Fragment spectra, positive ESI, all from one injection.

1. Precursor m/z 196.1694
# tall (>30%)
138.128 [C9H16N+ loss of C3H6O] / 196.170 [C12H22NO+ (precursor)]
# medium (5-30%)
121.101 [C9H13+ loss of C3H9NO] / 178.086 / 178.159 [C12H20N+ loss of H2O]
# short (<5%)
82.065 / 84.081 / 93.070 / 105.070 / 120.081 / 122.096 / 124.076 / 136.076 / 136.112 / 150.093 / 150.101 / 154.086 / 164.107 / 168.101 / 178.122
Assignment: The ion is C12H22NO+. Retention time: 142 s.

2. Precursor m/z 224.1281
# tall (>30%)
91.055 [C7H7+] / 188.107 [C12H14NO+ loss of 2 H2O] / 206.117 [C12H16NO2+ loss of H2O] / 224.127 [C12H18NO3+ (precursor)]
# medium (5-30%)
85.029 [C4H5O2+] / 102.055 [C4H8NO2+] / 129.070 [C10H9+ loss of C2H9NO3] / 143.086 [C11H11+ loss of CH7NO3] / 146.096 [C10H12N+ loss of C2H6O3] / 160.112 [C11H14N+ loss of CH2O2 + H2O] / 161.096 [C11H13O+ loss of CH5NO2] / 171.080 [C12H11O+ loss of 2 H2O + NH3]
# short (<5%)
84.045 [C4H6NO+] / 101.060 / 110.060 / 117.070 / 123.081 / 124.076 / 131.070 / 134.097 / 135.081 / 136.076 / 164.107 / 165.055 / 178.086 / 178.123 / 189.091 / 206.087
Assignment: The ion is C12H18NO3+. Retention time: 157 s.

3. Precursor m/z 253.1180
# tall (>30%)
120.081 [C8H10N+] / 166.086 [C9H12NO2+ loss of C3H5NO2] / 253.118 [C12H17N2O4+ (precursor)]
# medium (5-30%)
87.045 [C4H7O2+] / 89.060 [C4H9O2+] / 103.039 [C4H7O3+] / 107.070 [C4H11O3+] / 124.076 [C7H10NO+] / 133.101 [C10H13+] / 147.080 [C10H11O+] / 151.087 [C8H11N2O+] / 161.096 [C11H13O+ loss of CH4N2O3] / 162.091 [C10H12NO+ loss of C2H5NO3] / 175.112 / 195.112 [C10H15N2O2+ loss of C2H2O2] / 207.114 [C11H15N2O2+ loss of CH2O2] / 225.005 / 235.110 / 236.103
# short (<5%)
87.056 [C3H7N2O+] / 121.101 [C9H13+] / 147.117 [C11H15+] / 151.075 [C9H11O2+] / 161.132 / 181.098 [C9H13N2O2+ loss of C3H4O2] / 189.127 / 192.114 / 236.126
Assignment: The ion is C12H17N2O4+. Likely class: Carboxylic acids and derivatives. Retention time: 136 s.

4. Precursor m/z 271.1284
# tall (>30%)
253.118 [C12H17N2O4+ loss of H2O]
# medium (5-30%)
125.071 [C6H9N2O+] / 170.081 [C8H12NO3+] / 212.092 [C10H14NO4+ loss of C2H5NO] / 229.118 [C10H17N2O4+ loss of C2H2O] / 271.130 [C12H19N2O5+ (precursor)]
# short (<5%)
83.061 / 84.045 / 121.076 / 124.076 / 133.076 / 134.060 / 151.087 / 152.071 / 167.082 / 175.086 / 181.097 / 193.097
Assignment: Likely formula C12H18N2O5 ([M+H]+, ion C12H19N2O5+). Retention time: 140 s.

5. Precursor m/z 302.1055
# tall (>30%)
171.011 [C7H7O3S+] / 213.058 [C10H13O3S+ loss of C3H7NO2] / 256.100 [C12H18NO3S+ loss of CH2O2]
# medium (5-30%)
131.086 [C10H11+] / 149.042 [C9H9S+] / 151.021 [C8H7OS+] / 195.047 [C10H11O2S+] / 231.068 [C10H15O4S+ loss of C3H5NO] / 236.128 [C13H18NO3+ loss of H2O2S] / 302.107 [C13H20NO5S+ (precursor)]
# short (<5%)
84.081 / 86.097 / 91.055 / 107.049 / 128.107 / 130.078 / 130.086 / 132.094 / 135.026 / 146.073 / 147.113 / 149.096 / 159.092 / 163.112 / 166.047 / 177.037 / 231.045 / 284.139
Assignment: Likely formula C13H19NO5S ([M+H]+, ion C13H20NO5S+). Likely class: Carboxylic acids and derivatives. Retention time: 155 s.
Candidates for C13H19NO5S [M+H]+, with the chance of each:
- 2-[(4-methoxyphenyl)sulfonylamino]-4-methylpentanoic acid, COc1ccc(S(=O)(=O)NC(CC(C)C)C(=O)O)cc1 20%
- 2-[(4-methoxyphenyl)sulfonylamino]-3-methylpentanoic acid, CCC(C)C(NS(=O)(=O)c1ccc(OC)cc1)C(=O)O 13%
- something else 67%

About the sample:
Source given for the study: environmental samples
Instrument: Q Exactive
Preparation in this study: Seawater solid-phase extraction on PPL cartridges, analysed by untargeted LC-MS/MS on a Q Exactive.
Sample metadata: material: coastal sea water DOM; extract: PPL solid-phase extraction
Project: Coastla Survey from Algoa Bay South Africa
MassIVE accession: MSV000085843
